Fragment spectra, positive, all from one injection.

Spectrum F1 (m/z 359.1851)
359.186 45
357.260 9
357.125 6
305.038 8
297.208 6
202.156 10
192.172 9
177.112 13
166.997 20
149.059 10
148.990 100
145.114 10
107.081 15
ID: C16H32NaO5S+; most likely C16H32O5S as [M+Na]+. No structure assigned. It comes off at 5.8 min.
Peak assignments: m/z 148.990 C4H5O4S+; m/z 149.059 C9H9O2+; m/z 177.112 C8H17O4+; m/z 359.186 C16H32NaO5S+ precursor
Structure candidates for C16H32O5S [M+Na]+, most likely first: 0.12 2-tetradecanoyloxyethanesulfonic acid, CCCCCCCCCCCCCC(=O)OCCS(=O)(=O)O; 0.88 other

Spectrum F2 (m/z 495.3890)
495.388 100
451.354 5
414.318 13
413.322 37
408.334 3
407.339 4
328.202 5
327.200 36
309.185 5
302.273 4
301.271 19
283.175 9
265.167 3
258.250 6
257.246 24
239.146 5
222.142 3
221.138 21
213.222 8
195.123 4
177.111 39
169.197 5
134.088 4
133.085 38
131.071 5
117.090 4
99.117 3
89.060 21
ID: C26H55O8+; most likely C26H54O8 as [M+H]+. No structure assigned. Class: Organooxygen compounds. It comes off at 6.7 min.
Peak assignments: m/z 89.060 C4H9O2+; m/z 99.117 C7H15+; m/z 117.090 C6H13O2+; m/z 131.071 C6H11O3+; m/z 133.085 C6H13O3+; m/z 177.111 C8H17O4+; m/z 195.123 C8H19O5+; m/z 213.222 C14H29O+; m/z 221.138 C10H21O5+; m/z 257.246 C16H33O2+; m/z 283.175 C12H27O7+; m/z 327.200 C14H31O8+; m/z 407.339 C22H47O6+; m/z 413.322 C24H45O5+; m/z 495.388 C26H55O8+ precursor
Structure candidates for C26H54O8 [M+H]+, most likely first: 0.30 Dodecylheptaglycol, CCCCCCCCCCCCOCCOCCOCCOCCOCCOCCOCCO; 0.70 other

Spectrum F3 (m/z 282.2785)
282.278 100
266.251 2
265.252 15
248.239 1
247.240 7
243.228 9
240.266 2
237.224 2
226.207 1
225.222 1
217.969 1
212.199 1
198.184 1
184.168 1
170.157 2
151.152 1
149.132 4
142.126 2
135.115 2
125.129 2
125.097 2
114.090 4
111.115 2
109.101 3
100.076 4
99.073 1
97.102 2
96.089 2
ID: The ion is C18H36NO+. It comes off at 7.3 min.
Peak assignments: m/z 97.102 C7H13+; m/z 100.076 C5H10NO+; m/z 109.101 C8H13+; m/z 114.090 C6H12NO+; m/z 135.115 C10H15+; m/z 149.132 C11H17+; m/z 184.168 C11H22NO+; m/z 198.184 C12H24NO+; m/z 225.222 C15H29O+; m/z 247.240 C18H31+; m/z 265.252 C18H33O+; m/z 282.278 C18H36NO+ precursor

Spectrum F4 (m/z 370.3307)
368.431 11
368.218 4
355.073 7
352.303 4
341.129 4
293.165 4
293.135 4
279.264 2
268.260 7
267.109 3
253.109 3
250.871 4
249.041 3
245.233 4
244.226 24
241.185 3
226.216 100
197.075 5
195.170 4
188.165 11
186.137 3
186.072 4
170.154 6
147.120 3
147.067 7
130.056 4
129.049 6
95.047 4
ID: The ion is C22H44NO3+. It comes off at 7.8 min.
Peak assignments: m/z 170.154 C10H20NO+; m/z 188.165 C10H22NO2+; m/z 226.216 C14H28NO+; m/z 244.226 C14H30NO2+

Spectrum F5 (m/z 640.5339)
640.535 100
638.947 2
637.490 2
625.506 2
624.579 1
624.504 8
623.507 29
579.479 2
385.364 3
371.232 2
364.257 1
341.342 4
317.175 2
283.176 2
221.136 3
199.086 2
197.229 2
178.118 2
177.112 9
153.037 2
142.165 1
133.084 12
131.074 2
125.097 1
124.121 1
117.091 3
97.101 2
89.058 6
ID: The ion is C34H74NO9+. Class: Organooxygen compounds. It comes off at 8.6 min.
Peak assignments: m/z 97.101 C7H13+; m/z 117.091 C6H13O2+; m/z 125.097 C8H13O+; m/z 283.176 C12H27O7+; m/z 341.342 C22H45O2+; m/z 579.479 C32H67O8+; m/z 623.507 C34H71O9+; m/z 624.504 C33H70NO9+; m/z 640.535 C34H74NO9+ precursor

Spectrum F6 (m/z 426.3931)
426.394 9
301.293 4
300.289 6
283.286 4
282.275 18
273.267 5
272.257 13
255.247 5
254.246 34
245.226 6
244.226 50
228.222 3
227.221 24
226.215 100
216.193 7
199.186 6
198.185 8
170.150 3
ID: C26H52NO3+; most likely C26H51NO3 as [M+H]+. No structure assigned. Class: Fatty Acyls. It comes off at 8.7 min.
Peak assignments: m/z 198.185 C12H24NO+; m/z 226.215 C14H28NO+; m/z 244.226 C14H30NO2+; m/z 254.246 C16H32NO+; m/z 272.257 C16H34NO2+; m/z 300.289 C18H38NO2+; m/z 426.394 C26H52NO3+ precursor
Structure candidates for C26H51NO3 [M+H]+, most likely first: 0.14 2-(dodecanoylamino)ethyl dodecanoate, CCCCCCCCCCCC(=O)NCCOC(=O)CCCCCCCCCCC; 0.08 CCCCCCCCCCCC(=O)N(CCO)C(=O)CCCCCCCCCCC (in silico); 0.78 other

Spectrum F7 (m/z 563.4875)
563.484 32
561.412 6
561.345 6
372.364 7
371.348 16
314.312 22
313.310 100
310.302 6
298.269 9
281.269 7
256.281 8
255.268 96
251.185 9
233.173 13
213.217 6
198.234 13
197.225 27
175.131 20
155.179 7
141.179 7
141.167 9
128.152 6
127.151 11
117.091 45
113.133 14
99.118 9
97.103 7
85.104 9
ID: C32H67O7+; most likely C32H66O7 as [M+H]+. No structure assigned. It comes off at 9.1 min.
Peak assignments: m/z 99.118 C7H15+; m/z 113.133 C8H17+; m/z 117.091 C6H13O2+; m/z 155.179 C11H23+; m/z 197.225 C14H29+; m/z 233.173 C12H25O4+; m/z 251.185 C12H27O5+; m/z 255.268 C17H35O+; m/z 313.310 C20H41O2+; m/z 371.348 C23H47O3+; m/z 563.484 C32H67O7+ precursor
Structure candidates for C32H66O7 [M+H]+, most likely first: 0.16 CCCCCCCCCCCCCCOCC(C)OCC(C)OCC(C)OCC(C)OCC(C)OCC(C)O (in silico); 0.84 other

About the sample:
Sample origin: Homo sapiens
MS platform: maXis
Preparation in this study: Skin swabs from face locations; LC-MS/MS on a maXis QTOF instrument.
Material: facial skin swab
Time: day 14, 84 hours after use
Treatment: Colgate facial cleanser
Project: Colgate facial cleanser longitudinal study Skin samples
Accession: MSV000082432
